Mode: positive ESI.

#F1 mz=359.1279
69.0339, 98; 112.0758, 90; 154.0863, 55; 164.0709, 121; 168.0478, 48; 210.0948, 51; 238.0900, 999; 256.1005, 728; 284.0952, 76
Peaks explained: 256.1005 C12H18NO3S+, 238.0900 C12H16NO2S+, 164.0709 C9H10NO2+. Likely formula C15H22N2O6S ([M+H]+, ion C15H23N2O6S+). Class: Carboxylic acids and derivatives. Elutes at 5.5 min.

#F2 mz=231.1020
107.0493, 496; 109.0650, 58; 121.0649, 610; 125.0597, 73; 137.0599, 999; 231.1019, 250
Fragment formulas: 137.0599 C8H9O2+, 121.0649 C8H9O+. Ion formula C14H15O3+; adduct and structure open. Class: Stilbenes. Elutes at 5.5 min.

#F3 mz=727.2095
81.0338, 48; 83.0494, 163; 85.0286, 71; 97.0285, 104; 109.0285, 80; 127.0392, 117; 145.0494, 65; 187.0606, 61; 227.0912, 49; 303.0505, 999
Ion formula C32H39O19+; adduct and structure open. Class: Flavonoids. Elutes at 6.0 min.

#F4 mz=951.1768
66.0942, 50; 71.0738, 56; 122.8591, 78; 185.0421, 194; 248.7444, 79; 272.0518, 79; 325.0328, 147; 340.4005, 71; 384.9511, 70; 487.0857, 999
No confident match or formula. Elutes at 5.6 min.

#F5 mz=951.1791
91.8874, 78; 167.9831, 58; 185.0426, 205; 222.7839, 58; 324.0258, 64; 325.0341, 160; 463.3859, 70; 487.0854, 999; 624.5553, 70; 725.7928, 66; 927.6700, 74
Ion formula C42H40NaO24+; adduct and structure open. Class: Flavonoids. Elutes at 5.6 min.

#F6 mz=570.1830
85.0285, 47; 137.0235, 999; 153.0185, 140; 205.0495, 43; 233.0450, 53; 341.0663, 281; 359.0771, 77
Fragment formulas: 359.0771 C18H15O8+, 233.0450 C12H9O5+, 205.0495 C11H9O4+, 153.0185 C7H5O4+, 137.0235 C7H5O3+, 85.0285 C4H5O2+. Likely formula C25H28O14 ([M+NH4]+, ion C25H32NO14+). Elutes at 5.9 min.

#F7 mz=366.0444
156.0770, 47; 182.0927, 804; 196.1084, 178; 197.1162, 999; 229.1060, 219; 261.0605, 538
Unassigned. Elutes at 5.4 min.

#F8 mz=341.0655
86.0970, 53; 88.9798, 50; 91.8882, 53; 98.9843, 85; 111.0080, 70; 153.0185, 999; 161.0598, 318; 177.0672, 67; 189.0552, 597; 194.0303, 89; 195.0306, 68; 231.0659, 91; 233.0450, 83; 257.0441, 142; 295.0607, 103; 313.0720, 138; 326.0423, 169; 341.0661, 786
Peaks explained: 257.0441 C14H9O5+, 189.0552 C11H9O3+, 161.0598 C10H9O2+, 153.0185 C7H5O4+. Ion formula C18H13O7+; adduct and structure open. Elutes at 5.9 min.

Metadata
Mass spectrometer: Q Exactive
Sample: material: Onions; method: reverse phase C18, positive ESI, Q Exactive; extract: methanol-water 1:1
Project: Burger ingredients common human diet
Keywords: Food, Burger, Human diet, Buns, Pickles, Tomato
